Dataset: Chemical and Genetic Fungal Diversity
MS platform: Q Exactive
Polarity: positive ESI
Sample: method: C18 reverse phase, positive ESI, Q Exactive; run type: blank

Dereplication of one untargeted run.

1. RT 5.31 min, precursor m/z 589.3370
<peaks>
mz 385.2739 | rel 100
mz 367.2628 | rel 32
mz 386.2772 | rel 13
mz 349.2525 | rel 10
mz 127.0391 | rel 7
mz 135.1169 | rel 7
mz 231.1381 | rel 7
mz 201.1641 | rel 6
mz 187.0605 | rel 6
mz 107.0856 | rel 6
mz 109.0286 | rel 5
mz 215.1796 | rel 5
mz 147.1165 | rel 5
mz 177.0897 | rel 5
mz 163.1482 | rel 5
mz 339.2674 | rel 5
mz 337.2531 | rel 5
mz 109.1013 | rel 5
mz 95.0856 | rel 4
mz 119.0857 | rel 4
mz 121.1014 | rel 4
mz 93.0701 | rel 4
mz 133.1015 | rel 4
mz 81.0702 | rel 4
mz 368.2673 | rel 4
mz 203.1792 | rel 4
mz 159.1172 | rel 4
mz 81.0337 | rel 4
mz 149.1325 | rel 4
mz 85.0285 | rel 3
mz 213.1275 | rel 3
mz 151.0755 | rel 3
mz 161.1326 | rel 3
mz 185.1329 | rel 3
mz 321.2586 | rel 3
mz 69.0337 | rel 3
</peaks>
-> Likely formula C33H48O9 ([M+H]+, ion C33H49O9+). Confidence 0.91.
Peaks:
m/z 385.2739 C25H37O3+
m/z 367.2628 C25H35O2+
m/z 349.2525 C25H33O+
m/z 339.2674 C24H35O+
m/z 337.2531 C24H33O+
m/z 231.1381 C15H19O2+
m/z 215.1796 C16H23+
m/z 201.1641 C15H21+
m/z 187.0605 C8H11O5+
m/z 163.1482 C12H19+
m/z 147.1165 C11H15+
m/z 135.1169 C10H15+
m/z 133.1015 C10H13+
m/z 127.0391 C6H7O3+
m/z 121.1014 C9H13+
m/z 119.0857 C9H11+
m/z 109.1013 C8H13+
m/z 109.0286 C6H5O2+
m/z 107.0856 C8H11+
m/z 95.0856 C7H11+
m/z 93.0701 C7H9+
m/z 81.0702 C6H9+

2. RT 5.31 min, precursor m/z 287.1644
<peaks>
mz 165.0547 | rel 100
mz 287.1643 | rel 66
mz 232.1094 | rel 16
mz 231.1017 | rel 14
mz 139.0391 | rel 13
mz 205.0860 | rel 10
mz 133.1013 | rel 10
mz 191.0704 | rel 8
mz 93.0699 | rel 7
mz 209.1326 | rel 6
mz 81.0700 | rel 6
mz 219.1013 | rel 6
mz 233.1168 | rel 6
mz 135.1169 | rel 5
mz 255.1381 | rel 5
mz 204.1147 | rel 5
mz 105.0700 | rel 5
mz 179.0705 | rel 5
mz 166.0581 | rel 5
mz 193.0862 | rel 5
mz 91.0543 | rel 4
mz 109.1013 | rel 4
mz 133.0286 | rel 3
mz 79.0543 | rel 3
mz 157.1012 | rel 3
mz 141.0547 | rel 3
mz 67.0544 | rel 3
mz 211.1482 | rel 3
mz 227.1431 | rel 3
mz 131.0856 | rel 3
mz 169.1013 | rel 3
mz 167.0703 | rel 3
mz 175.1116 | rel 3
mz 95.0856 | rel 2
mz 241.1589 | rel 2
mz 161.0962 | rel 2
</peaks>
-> Ion formula C18H23O3+; adduct and structure open. Confidence 0.99.
Peaks:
m/z 287.1643 precursor
m/z 255.1381 C17H19O2+
m/z 233.1168 C14H17O3+
m/z 232.1094 C14H16O3+•
m/z 231.1017 C14H15O3+
m/z 219.1013 C13H15O3+
m/z 209.1326 C16H17+
m/z 205.0860 C12H13O3+
m/z 193.0862 C11H13O3+
m/z 191.0704 C11H11O3+
m/z 179.0705 C10H11O3+
m/z 165.0547 C9H9O3+
m/z 139.0391 C7H7O3+
m/z 135.1169 C10H15+
m/z 133.1013 C10H13+
m/z 105.0700 C8H9+
m/z 93.0699 C7H9+
m/z 91.0543 C7H7+
m/z 81.0700 C6H9+

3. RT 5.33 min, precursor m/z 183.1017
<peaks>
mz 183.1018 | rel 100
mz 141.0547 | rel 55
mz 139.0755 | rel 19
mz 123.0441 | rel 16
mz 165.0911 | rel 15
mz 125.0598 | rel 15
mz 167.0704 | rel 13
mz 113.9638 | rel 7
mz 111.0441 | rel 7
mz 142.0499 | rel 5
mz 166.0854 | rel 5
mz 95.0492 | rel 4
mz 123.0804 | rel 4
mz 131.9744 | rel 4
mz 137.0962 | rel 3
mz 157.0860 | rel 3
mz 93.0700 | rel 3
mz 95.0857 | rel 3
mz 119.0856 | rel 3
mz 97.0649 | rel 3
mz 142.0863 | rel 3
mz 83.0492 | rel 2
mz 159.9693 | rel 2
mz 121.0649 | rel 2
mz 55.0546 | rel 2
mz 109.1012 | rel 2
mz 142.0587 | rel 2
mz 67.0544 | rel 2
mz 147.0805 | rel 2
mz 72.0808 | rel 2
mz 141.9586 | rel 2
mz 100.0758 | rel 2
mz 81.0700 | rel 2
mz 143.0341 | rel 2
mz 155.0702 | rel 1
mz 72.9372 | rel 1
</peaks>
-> Ion formula C10H15O3+; adduct and structure open. Confidence 1.00.
Peaks:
m/z 183.1018 precursor
m/z 167.0704 C9H11O3+
m/z 165.0911 C10H13O2+
m/z 157.0860 C8H13O3+
m/z 141.0547 C7H9O3+
m/z 139.0755 C8H11O2+
m/z 137.0962 C9H13O+
m/z 125.0598 C7H9O2+
m/z 123.0804 C8H11O+
m/z 123.0441 C7H7O2+
m/z 121.0649 C8H9O+
m/z 119.0856 C9H11+
m/z 111.0441 C6H7O2+
m/z 97.0649 C6H9O+
m/z 95.0857 C7H11+
m/z 95.0492 C6H7O+
m/z 93.0700 C7H9+
m/z 83.0492 C5H7O+
m/z 55.0546 C4H7+

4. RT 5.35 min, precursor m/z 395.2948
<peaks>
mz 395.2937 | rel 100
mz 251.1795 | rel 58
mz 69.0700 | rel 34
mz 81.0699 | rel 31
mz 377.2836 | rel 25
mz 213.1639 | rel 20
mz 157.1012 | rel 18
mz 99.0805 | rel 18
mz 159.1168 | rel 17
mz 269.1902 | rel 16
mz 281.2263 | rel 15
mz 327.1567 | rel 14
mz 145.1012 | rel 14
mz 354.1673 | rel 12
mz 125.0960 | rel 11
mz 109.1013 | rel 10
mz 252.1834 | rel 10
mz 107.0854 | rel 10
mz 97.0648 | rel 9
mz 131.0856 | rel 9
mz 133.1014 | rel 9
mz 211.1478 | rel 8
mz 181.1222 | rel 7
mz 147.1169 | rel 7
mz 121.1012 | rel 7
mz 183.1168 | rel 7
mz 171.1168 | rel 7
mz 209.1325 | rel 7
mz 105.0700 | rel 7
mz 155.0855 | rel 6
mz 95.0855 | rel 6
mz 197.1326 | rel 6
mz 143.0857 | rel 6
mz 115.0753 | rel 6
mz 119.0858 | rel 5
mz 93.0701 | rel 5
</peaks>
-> Ion formula C27H39O2+; adduct and structure open. Confidence 1.00.
Peaks:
m/z 395.2937 precursor
m/z 377.2836 C27H37O+
m/z 281.2263 C21H29+
m/z 269.1902 C19H25O+
m/z 251.1795 C19H23+
m/z 213.1639 C16H21+
m/z 211.1478 C16H19+
m/z 209.1325 C16H17+
m/z 197.1326 C15H17+
m/z 183.1168 C14H15+
m/z 181.1222 C11H17O2+
m/z 171.1168 C13H15+
m/z 159.1168 C12H15+
m/z 157.1012 C12H13+
m/z 155.0855 C12H11+
m/z 147.1169 C11H15+
m/z 145.1012 C11H13+
m/z 143.0857 C11H11+
m/z 133.1014 C10H13+
m/z 131.0856 C10H11+
m/z 125.0960 C8H13O+
m/z 121.1012 C9H13+
m/z 119.0858 C9H11+
m/z 115.0753 C6H11O2+
m/z 109.1013 C8H13+
m/z 107.0854 C8H11+
m/z 105.0700 C8H9+
m/z 99.0805 C6H11O+
m/z 97.0648 C6H9O+
m/z 95.0855 C7H11+
m/z 93.0701 C7H9+
m/z 81.0699 C6H9+
m/z 69.0700 C5H9+

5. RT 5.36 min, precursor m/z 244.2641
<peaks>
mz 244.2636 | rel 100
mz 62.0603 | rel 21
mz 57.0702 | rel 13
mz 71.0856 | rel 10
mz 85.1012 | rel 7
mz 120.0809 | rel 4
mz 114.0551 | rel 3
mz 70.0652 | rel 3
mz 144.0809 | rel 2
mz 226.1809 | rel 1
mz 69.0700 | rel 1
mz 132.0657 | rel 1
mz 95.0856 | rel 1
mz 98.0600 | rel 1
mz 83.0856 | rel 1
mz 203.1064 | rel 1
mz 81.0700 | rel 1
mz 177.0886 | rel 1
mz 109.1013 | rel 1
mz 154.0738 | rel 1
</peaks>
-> Likely formula C15H33NO ([M+H]+, ion C15H34NO+). Confidence 0.96.
Peaks:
m/z 244.2636 precursor
m/z 85.1012 C6H13+
m/z 71.0856 C5H11+
m/z 70.0652 C4H8N+
m/z 69.0700 C5H9+
m/z 62.0603 C2H8NO+
m/z 57.0702 C4H9+
Structure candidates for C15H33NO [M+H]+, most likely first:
2-(tridecan-2-ylamino)ethanol, CCCCCCCCCCCC(C)NCCO 0.15
none of these 0.85

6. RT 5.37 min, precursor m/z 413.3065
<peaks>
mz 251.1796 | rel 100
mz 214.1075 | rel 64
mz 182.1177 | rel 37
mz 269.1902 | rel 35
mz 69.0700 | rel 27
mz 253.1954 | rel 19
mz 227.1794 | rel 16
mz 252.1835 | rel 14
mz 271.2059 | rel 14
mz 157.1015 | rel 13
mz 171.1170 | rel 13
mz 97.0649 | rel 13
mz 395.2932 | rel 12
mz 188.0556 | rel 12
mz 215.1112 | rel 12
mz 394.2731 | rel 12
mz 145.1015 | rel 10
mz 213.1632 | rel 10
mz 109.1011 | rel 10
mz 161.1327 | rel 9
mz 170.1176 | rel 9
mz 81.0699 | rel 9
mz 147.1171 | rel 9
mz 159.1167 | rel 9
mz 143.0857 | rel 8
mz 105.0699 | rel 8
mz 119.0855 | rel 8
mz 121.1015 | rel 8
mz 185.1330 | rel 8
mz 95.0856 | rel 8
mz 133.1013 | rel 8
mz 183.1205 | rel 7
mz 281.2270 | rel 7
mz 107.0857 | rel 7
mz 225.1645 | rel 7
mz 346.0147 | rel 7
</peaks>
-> Ion formula C27H41O3+; adduct and structure open. Confidence 1.00.
Peaks:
m/z 281.2270 C21H29+
m/z 271.2059 C19H27O+
m/z 269.1902 C19H25O+
m/z 253.1954 C19H25+
m/z 251.1796 C19H23+
m/z 227.1794 C17H23+
m/z 225.1645 C17H21+
m/z 213.1632 C16H21+
m/z 185.1330 C14H17+
m/z 171.1170 C13H15+
m/z 161.1327 C12H17+
m/z 159.1167 C12H15+
m/z 157.1015 C12H13+
m/z 147.1171 C11H15+
m/z 145.1015 C11H13+
m/z 143.0857 C11H11+
m/z 133.1013 C10H13+
m/z 121.1015 C9H13+
m/z 119.0855 C9H11+
m/z 109.1011 C8H13+
m/z 107.0857 C8H11+
m/z 105.0699 C8H9+
m/z 97.0649 C6H9O+
m/z 95.0856 C7H11+
m/z 81.0699 C6H9+
m/z 69.0700 C5H9+

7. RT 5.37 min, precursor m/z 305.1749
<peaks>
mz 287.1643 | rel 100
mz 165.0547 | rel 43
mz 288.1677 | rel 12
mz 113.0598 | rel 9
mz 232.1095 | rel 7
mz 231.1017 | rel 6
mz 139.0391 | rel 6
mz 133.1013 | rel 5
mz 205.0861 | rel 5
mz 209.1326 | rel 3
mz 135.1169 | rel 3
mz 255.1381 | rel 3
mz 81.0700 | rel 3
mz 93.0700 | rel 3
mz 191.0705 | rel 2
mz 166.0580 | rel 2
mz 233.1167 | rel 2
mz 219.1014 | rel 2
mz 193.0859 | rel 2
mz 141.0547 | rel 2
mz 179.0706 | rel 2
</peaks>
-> Likely formula C18H24O4 ([M+H]+, ion C18H25O4+). Confidence 0.97.
Peaks:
m/z 287.1643 C18H23O3+
m/z 231.1017 C14H15O3+
m/z 205.0861 C12H13O3+
m/z 165.0547 C9H9O3+
m/z 139.0391 C7H7O3+
m/z 133.1013 C10H13+
m/z 113.0598 C6H9O2+
Structure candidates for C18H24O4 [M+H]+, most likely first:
solanapyrone E, COc1cc(C2C(C)C=CC3CCCCC32)oc(=O)c1CO 0.06
prosolanapyrone II, CC=CC=CCCCCC=Cc1cc(OC)c(CO)c(=O)o1 0.06
none of these 0.88

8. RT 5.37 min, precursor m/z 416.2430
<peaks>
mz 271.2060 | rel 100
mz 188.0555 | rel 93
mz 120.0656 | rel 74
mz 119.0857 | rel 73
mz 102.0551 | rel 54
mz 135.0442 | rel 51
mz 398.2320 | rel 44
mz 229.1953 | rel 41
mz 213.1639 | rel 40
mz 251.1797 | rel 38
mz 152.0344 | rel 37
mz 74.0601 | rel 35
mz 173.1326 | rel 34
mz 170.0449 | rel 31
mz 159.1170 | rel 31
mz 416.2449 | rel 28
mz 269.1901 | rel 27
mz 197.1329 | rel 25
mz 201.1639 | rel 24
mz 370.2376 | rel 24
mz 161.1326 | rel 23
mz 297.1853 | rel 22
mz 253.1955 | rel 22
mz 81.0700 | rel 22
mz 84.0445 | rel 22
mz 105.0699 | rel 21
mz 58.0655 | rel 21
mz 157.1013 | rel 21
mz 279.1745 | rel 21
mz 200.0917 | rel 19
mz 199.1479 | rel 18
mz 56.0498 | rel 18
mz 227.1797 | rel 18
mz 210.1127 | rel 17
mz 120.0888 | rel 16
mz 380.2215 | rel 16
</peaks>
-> Likely formula C24H33NO5 ([M+H]+, ion C24H34NO5+). Confidence 0.89.
Peaks:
m/z 416.2449 precursor
m/z 398.2320 C24H32NO4+
m/z 380.2215 C24H30NO3+
m/z 370.2376 C23H32NO3+
m/z 297.1853 C20H25O2+
m/z 279.1745 C20H23O+
m/z 271.2060 C19H27O+
m/z 269.1901 C19H25O+
m/z 253.1955 C19H25+
m/z 251.1797 C19H23+
m/z 229.1953 C17H25+
m/z 227.1797 C17H23+
m/z 213.1639 C16H21+
m/z 210.1127 C11H16NO3+
m/z 201.1639 C15H21+
m/z 200.0917 C9H14NO4+
m/z 199.1479 C15H19+
m/z 197.1329 C15H17+
m/z 188.0555 C7H10NO5+
m/z 173.1326 C13H17+
m/z 170.0449 C7H8NO4+
m/z 161.1326 C12H17+
m/z 159.1170 C12H15+
m/z 157.1013 C12H13+
m/z 152.0344 C7H6NO3+
m/z 135.0442 C8H7O2+
m/z 120.0656 C4H10NO3+
m/z 119.0857 C9H11+
m/z 105.0699 C8H9+
m/z 102.0551 C4H8NO2+
m/z 84.0445 C4H6NO+
m/z 81.0700 C6H9+
m/z 74.0601 C3H8NO+
m/z 58.0655 C3H8N+
m/z 56.0498 C3H6N+

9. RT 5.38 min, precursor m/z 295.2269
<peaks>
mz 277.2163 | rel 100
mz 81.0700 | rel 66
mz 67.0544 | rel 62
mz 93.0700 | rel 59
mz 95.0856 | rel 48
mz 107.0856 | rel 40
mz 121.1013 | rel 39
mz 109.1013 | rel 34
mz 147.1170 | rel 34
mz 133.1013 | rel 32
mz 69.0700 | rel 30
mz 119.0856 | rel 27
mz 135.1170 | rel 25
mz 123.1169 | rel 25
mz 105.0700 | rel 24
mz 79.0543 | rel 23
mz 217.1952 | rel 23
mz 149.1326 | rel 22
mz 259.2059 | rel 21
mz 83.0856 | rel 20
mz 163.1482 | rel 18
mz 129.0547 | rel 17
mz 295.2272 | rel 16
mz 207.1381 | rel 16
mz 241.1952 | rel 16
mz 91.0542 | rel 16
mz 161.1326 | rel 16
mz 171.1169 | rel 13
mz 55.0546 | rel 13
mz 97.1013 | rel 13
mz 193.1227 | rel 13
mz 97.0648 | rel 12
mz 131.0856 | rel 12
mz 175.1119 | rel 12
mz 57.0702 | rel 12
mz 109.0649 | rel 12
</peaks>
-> Ion formula C18H31O3+; adduct and structure open. Confidence 1.00.
Peaks:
m/z 295.2272 precursor
m/z 277.2163 C18H29O2+
m/z 259.2059 C18H27O+
m/z 241.1952 C18H25+
m/z 217.1952 C16H25+
m/z 207.1381 C13H19O2+
m/z 193.1227 C12H17O2+
m/z 163.1482 C12H19+
m/z 161.1326 C12H17+
m/z 149.1326 C11H17+
m/z 147.1170 C11H15+
m/z 135.1170 C10H15+
m/z 133.1013 C10H13+
m/z 131.0856 C10H11+
m/z 129.0547 C6H9O3+
m/z 123.1169 C9H15+
m/z 121.1013 C9H13+
m/z 119.0856 C9H11+
m/z 109.1013 C8H13+
m/z 109.0649 C7H9O+
m/z 107.0856 C8H11+
m/z 105.0700 C8H9+
m/z 97.1013 C7H13+
m/z 97.0648 C6H9O+
m/z 95.0856 C7H11+
m/z 93.0700 C7H9+
m/z 91.0542 C7H7+
m/z 83.0856 C6H11+
m/z 81.0700 C6H9+
m/z 79.0543 C6H7+
m/z 69.0700 C5H9+
m/z 67.0544 C5H7+
m/z 57.0702 C4H9+
m/z 55.0546 C4H7+

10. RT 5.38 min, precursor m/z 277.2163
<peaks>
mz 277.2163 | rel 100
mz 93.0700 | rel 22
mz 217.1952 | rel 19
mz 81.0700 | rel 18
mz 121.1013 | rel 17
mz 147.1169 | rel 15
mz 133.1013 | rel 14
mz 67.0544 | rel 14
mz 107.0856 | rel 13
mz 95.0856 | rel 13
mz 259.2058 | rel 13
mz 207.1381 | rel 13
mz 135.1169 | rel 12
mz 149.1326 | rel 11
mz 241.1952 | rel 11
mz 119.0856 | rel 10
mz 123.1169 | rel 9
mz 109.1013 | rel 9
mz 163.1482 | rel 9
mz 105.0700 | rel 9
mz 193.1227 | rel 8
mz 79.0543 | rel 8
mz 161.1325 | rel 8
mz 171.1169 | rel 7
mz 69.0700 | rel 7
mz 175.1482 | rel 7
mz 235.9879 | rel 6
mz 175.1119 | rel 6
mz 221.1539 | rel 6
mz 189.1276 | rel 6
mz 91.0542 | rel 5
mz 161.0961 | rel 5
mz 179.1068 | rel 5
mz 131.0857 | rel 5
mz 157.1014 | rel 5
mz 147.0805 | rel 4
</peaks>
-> Ion formula C18H29O2+; adduct and structure open. Class: Fatty Acyls. Confidence 1.00.
Peaks:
m/z 277.2163 precursor
m/z 259.2058 C18H27O+
m/z 241.1952 C18H25+
m/z 221.1539 C14H21O2+
m/z 217.1952 C16H25+
m/z 207.1381 C13H19O2+
m/z 193.1227 C12H17O2+
m/z 189.1276 C13H17O+
m/z 179.1068 C11H15O2+
m/z 175.1482 C13H19+
m/z 175.1119 C12H15O+
m/z 163.1482 C12H19+
m/z 161.1325 C12H17+
m/z 161.0961 C11H13O+
m/z 149.1326 C11H17+
m/z 147.1169 C11H15+
m/z 147.0805 C10H11O+
m/z 135.1169 C10H15+
m/z 133.1013 C10H13+
m/z 131.0857 C10H11+
m/z 123.1169 C9H15+
m/z 121.1013 C9H13+
m/z 119.0856 C9H11+
m/z 109.1013 C8H13+
m/z 107.0856 C8H11+
m/z 105.0700 C8H9+
m/z 95.0856 C7H11+
m/z 93.0700 C7H9+
m/z 91.0542 C7H7+
m/z 81.0700 C6H9+
m/z 79.0543 C6H7+
m/z 69.0700 C5H9+
m/z 67.0544 C5H7+

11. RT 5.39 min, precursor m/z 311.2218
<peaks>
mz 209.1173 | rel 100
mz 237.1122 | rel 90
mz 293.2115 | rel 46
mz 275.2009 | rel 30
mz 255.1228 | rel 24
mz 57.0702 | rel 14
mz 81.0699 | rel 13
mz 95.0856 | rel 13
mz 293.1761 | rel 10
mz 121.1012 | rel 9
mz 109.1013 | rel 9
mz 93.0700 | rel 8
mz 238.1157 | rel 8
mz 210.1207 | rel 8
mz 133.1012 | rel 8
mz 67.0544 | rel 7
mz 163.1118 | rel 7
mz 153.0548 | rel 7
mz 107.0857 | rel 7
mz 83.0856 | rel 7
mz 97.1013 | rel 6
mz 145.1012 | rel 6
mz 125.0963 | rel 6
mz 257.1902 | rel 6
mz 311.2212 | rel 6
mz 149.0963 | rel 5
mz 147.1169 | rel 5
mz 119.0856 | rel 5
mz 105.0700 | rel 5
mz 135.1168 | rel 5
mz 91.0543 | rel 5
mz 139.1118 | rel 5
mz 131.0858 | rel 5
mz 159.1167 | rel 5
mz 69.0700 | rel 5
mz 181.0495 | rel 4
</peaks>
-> Ion formula C18H31O4+; adduct and structure open. Confidence 1.00.
Peaks:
m/z 311.2212 precursor
m/z 293.2115 C18H29O3+
m/z 275.2009 C18H27O2+
m/z 257.1902 C18H25O+
m/z 209.1173 C12H17O3+
m/z 163.1118 C11H15O+
m/z 159.1167 C12H15+
m/z 153.0548 C8H9O3+
m/z 149.0963 C10H13O+
m/z 147.1169 C11H15+
m/z 145.1012 C11H13+
m/z 139.1118 C9H15O+
m/z 135.1168 C10H15+
m/z 133.1012 C10H13+
m/z 131.0858 C10H11+
m/z 125.0963 C8H13O+
m/z 121.1012 C9H13+
m/z 119.0856 C9H11+
m/z 109.1013 C8H13+
m/z 107.0857 C8H11+
m/z 105.0700 C8H9+
m/z 97.1013 C7H13+
m/z 95.0856 C7H11+
m/z 93.0700 C7H9+
m/z 91.0543 C7H7+
m/z 83.0856 C6H11+
m/z 81.0699 C6H9+
m/z 69.0700 C5H9+
m/z 67.0544 C5H7+
m/z 57.0702 C4H9+

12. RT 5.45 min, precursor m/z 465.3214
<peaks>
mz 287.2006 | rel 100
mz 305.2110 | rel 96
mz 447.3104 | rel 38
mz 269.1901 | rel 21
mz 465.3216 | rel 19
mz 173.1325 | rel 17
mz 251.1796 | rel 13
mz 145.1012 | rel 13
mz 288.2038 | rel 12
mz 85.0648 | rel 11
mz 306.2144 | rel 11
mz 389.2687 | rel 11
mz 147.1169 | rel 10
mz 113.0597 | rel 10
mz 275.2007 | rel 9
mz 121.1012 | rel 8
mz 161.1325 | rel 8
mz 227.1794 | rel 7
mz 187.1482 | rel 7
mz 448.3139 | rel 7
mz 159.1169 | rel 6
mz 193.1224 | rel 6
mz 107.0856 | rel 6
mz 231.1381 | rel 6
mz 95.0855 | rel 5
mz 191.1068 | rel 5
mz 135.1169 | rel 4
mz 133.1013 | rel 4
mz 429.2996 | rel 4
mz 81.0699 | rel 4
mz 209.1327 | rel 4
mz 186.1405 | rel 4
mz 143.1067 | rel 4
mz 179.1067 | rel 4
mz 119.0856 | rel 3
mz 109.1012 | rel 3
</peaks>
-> Ion formula C27H45O6+; adduct and structure open. Class: Steroids and steroid derivatives. Confidence 1.00.
Peaks:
m/z 465.3216 precursor
m/z 447.3104 C27H43O5+
m/z 389.2687 C24H37O4+
m/z 305.2110 C19H29O3+
m/z 287.2006 C19H27O2+
m/z 275.2007 C18H27O2+
m/z 251.1796 C19H23+
m/z 231.1381 C15H19O2+
m/z 227.1794 C17H23+
m/z 193.1224 C12H17O2+
m/z 191.1068 C12H15O2+
m/z 187.1482 C14H19+
m/z 173.1325 C13H17+
m/z 161.1325 C12H17+
m/z 159.1169 C12H15+
m/z 147.1169 C11H15+
m/z 145.1012 C11H13+
m/z 135.1169 C10H15+
m/z 133.1013 C10H13+
m/z 121.1012 C9H13+
m/z 113.0597 C6H9O2+
m/z 107.0856 C8H11+
m/z 95.0855 C7H11+
m/z 85.0648 C5H9O+

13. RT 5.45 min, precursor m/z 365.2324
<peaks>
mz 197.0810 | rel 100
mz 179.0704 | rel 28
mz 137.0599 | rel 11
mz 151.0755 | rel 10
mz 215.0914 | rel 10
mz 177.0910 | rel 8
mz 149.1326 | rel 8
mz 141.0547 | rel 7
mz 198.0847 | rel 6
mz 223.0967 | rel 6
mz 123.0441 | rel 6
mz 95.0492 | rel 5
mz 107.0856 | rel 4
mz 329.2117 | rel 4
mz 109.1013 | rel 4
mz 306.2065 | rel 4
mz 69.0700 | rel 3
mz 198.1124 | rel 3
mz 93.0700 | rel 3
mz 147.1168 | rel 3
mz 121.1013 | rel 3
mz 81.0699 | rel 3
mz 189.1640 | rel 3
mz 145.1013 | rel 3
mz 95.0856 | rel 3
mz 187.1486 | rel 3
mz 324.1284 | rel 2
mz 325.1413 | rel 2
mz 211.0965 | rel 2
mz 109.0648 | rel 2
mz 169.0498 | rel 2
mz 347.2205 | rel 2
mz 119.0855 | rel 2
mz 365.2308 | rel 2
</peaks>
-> Ion formula C21H33O5+; adduct and structure open. Confidence 1.00.
Peaks:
m/z 365.2308 precursor
m/z 329.2117 C21H29O3+
m/z 223.0967 C12H15O4+
m/z 215.0914 C10H15O5+
m/z 197.0810 C10H13O4+
m/z 179.0704 C10H11O3+
m/z 177.0910 C11H13O2+
m/z 151.0755 C9H11O2+
m/z 149.1326 C11H17+
m/z 141.0547 C7H9O3+
m/z 137.0599 C8H9O2+
m/z 123.0441 C7H7O2+
m/z 107.0856 C8H11+
m/z 95.0492 C6H7O+

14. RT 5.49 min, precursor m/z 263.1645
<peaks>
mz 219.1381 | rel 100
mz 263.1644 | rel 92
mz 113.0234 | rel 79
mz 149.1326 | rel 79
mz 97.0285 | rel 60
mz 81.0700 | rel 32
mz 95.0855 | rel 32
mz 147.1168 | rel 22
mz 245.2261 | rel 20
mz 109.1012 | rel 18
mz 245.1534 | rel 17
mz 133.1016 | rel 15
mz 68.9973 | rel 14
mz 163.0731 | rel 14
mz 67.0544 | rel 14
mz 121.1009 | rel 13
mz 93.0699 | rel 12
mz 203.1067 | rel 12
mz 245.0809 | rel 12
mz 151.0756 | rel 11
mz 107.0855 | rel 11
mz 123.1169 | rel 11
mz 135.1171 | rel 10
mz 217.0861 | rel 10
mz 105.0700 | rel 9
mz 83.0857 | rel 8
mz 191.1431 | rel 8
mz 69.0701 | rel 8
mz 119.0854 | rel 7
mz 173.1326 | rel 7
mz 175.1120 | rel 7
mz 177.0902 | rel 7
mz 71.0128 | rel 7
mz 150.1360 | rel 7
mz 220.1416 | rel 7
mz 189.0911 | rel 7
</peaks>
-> Likely formula C16H22O3 ([M+H]+, ion C16H23O3+). Confidence 0.73.
Peaks:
m/z 263.1644 precursor
m/z 245.1534 C16H21O2+
m/z 219.1381 C14H19O2+
m/z 203.1067 C13H15O2+
m/z 191.1431 C13H19O+
m/z 189.0911 C12H13O2+
m/z 177.0902 C11H13O2+
m/z 175.1120 C12H15O+
m/z 173.1326 C13H17+
m/z 151.0756 C9H11O2+
m/z 149.1326 C11H17+
m/z 147.1168 C11H15+
m/z 135.1171 C10H15+
m/z 133.1016 C10H13+
m/z 123.1169 C9H15+
m/z 121.1009 C9H13+
m/z 119.0854 C9H11+
m/z 113.0234 C5H5O3+
m/z 109.1012 C8H13+
m/z 107.0855 C8H11+
m/z 105.0700 C8H9+
m/z 97.0285 C5H5O2+
m/z 95.0855 C7H11+
m/z 93.0699 C7H9+
m/z 83.0857 C6H11+
m/z 81.0700 C6H9+
m/z 71.0128 C3H3O2+
m/z 69.0701 C5H9+
m/z 68.9973 C3HO2+
m/z 67.0544 C5H7+

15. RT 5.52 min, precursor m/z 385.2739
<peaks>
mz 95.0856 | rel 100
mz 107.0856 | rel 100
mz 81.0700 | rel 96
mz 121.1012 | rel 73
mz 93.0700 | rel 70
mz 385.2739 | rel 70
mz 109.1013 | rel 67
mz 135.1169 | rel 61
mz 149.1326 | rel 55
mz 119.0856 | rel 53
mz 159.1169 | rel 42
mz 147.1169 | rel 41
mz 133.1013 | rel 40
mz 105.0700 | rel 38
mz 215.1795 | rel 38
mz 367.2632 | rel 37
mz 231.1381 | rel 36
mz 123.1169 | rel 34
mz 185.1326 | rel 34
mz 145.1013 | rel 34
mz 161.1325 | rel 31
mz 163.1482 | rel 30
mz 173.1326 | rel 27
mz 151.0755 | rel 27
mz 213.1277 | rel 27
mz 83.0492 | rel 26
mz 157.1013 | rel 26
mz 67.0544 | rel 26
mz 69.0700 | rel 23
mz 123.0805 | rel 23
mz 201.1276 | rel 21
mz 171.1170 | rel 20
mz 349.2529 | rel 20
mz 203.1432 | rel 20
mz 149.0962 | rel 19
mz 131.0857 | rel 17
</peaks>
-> Ion formula C25H37O3+; adduct and structure open. Confidence 1.00.
Peaks:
m/z 385.2739 precursor
m/z 367.2632 C25H35O2+
m/z 349.2529 C25H33O+
m/z 231.1381 C15H19O2+
m/z 215.1795 C16H23+
m/z 213.1277 C15H17O+
m/z 203.1432 C14H19O+
m/z 201.1276 C14H17O+
m/z 185.1326 C14H17+
m/z 173.1326 C13H17+
m/z 171.1170 C13H15+
m/z 163.1482 C12H19+
m/z 161.1325 C12H17+
m/z 159.1169 C12H15+
m/z 157.1013 C12H13+
m/z 151.0755 C9H11O2+
m/z 149.1326 C11H17+
m/z 149.0962 C10H13O+
m/z 147.1169 C11H15+
m/z 145.1013 C11H13+
m/z 135.1169 C10H15+
m/z 133.1013 C10H13+
m/z 131.0857 C10H11+
m/z 123.1169 C9H15+
m/z 123.0805 C8H11O+
m/z 121.1012 C9H13+
m/z 119.0856 C9H11+
m/z 109.1013 C8H13+
m/z 107.0856 C8H11+
m/z 105.0700 C8H9+
m/z 95.0856 C7H11+
m/z 93.0700 C7H9+
m/z 83.0492 C5H7O+
m/z 81.0700 C6H9+
m/z 69.0700 C5H9+
m/z 67.0544 C5H7+

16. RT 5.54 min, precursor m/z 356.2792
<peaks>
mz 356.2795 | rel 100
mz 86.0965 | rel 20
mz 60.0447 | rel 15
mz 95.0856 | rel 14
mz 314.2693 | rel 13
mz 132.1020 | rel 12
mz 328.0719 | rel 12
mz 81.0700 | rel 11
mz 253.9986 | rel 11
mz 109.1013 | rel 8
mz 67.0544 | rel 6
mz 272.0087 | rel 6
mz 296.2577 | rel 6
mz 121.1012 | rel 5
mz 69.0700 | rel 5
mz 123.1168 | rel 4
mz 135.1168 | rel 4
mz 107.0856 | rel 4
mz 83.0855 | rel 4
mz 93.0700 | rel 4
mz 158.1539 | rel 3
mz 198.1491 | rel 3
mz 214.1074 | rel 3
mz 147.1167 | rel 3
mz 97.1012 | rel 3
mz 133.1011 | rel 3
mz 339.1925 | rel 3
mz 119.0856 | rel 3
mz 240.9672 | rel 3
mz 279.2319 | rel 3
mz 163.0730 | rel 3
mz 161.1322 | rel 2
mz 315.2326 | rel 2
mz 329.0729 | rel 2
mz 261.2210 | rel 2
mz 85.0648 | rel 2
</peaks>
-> Tentative composition C20H38NO4+. Confidence 0.63.
Peaks:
m/z 356.2795 precursor
m/z 314.2693 C18H36NO3+
m/z 296.2577 C18H34NO2+
m/z 279.2319 C18H31O2+
m/z 261.2210 C18H29O+
m/z 214.1074 C10H16NO4+
m/z 198.1491 C11H20NO2+
m/z 161.1322 C12H17+
m/z 158.1539 C9H20NO+
m/z 147.1167 C11H15+
m/z 135.1168 C10H15+
m/z 133.1011 C10H13+
m/z 132.1020 C6H14NO2+
m/z 123.1168 C9H15+
m/z 121.1012 C9H13+
m/z 119.0856 C9H11+
m/z 109.1013 C8H13+
m/z 107.0856 C8H11+
m/z 97.1012 C7H13+
m/z 95.0856 C7H11+
m/z 93.0700 C7H9+
m/z 86.0965 C5H12N+
m/z 85.0648 C5H9O+
m/z 83.0855 C6H11+
m/z 81.0700 C6H9+
m/z 69.0700 C5H9+
m/z 67.0544 C5H7+
m/z 60.0447 C2H6NO+

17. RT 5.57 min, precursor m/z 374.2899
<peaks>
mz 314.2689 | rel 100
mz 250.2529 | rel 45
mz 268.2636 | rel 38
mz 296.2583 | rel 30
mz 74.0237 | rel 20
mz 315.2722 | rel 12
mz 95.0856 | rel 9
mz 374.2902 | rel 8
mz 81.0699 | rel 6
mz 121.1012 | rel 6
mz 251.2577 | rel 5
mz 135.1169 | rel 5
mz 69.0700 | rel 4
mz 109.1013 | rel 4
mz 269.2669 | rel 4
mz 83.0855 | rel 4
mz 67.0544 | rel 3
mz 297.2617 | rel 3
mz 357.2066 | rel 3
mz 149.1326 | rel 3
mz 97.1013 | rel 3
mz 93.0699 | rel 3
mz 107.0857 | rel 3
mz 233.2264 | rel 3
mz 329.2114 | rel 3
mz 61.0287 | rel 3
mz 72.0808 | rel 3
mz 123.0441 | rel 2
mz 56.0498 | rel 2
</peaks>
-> Likely formula C20H39NO5 ([M+H]+, ion C20H40NO5+). Class: Carboxylic acids and derivatives. Confidence 0.96.
Peaks:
m/z 374.2902 precursor
m/z 314.2689 C18H36NO3+
m/z 296.2583 C18H34NO2+
m/z 268.2636 C17H34NO+
m/z 250.2529 C17H32N+
m/z 135.1169 C10H15+
m/z 121.1012 C9H13+
m/z 95.0856 C7H11+
m/z 81.0699 C6H9+
m/z 74.0237 C2H4NO2+
Structure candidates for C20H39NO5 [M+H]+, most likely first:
CCCCCCCCCCCCCC(CC(O)C(N)C(=O)O)OC(C)=O (in silico) 0.12
none of these 0.88

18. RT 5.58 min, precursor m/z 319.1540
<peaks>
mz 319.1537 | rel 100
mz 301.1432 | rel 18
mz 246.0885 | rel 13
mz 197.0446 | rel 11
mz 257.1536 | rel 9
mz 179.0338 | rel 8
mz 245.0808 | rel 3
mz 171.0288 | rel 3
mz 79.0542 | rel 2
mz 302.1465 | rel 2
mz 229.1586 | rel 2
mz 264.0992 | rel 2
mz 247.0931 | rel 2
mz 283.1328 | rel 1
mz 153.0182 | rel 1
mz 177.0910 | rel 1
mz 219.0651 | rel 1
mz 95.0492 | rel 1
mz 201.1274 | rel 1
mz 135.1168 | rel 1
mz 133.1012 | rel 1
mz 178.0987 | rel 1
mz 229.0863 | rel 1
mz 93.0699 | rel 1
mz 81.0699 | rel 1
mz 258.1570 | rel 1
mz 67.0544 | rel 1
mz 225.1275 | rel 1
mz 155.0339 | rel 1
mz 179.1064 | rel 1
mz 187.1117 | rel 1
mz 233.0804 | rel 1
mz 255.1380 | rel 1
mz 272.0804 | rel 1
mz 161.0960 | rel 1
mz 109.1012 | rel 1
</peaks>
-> Ion formula C18H23O5+; adduct and structure open. Confidence 0.99.
Peaks:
m/z 319.1537 precursor
m/z 301.1432 C18H21O4+
m/z 283.1328 C18H19O3+
m/z 264.0992 C14H16O5+•
m/z 257.1536 C17H21O2+
m/z 255.1380 C17H19O2+
m/z 246.0885 C14H14O4+•
m/z 245.0808 C14H13O4+
m/z 233.0804 C13H13O4+
m/z 229.1586 C16H21O+
m/z 229.0863 C14H13O3+
m/z 225.1275 C16H17O+
m/z 219.0651 C12H11O4+
m/z 201.1274 C14H17O+
m/z 197.0446 C9H9O5+
m/z 187.1117 C13H15O+
m/z 179.1064 C11H15O2+
m/z 179.0338 C9H7O4+
m/z 177.0910 C11H13O2+
m/z 171.0288 C7H7O5+
m/z 161.0960 C11H13O+
m/z 155.0339 C7H7O4+
m/z 153.0182 C7H5O4+
m/z 135.1168 C10H15+
m/z 133.1012 C10H13+
m/z 95.0492 C6H7O+
m/z 93.0699 C7H9+
m/z 81.0699 C6H9+
m/z 79.0542 C6H7+
m/z 67.0544 C5H7+
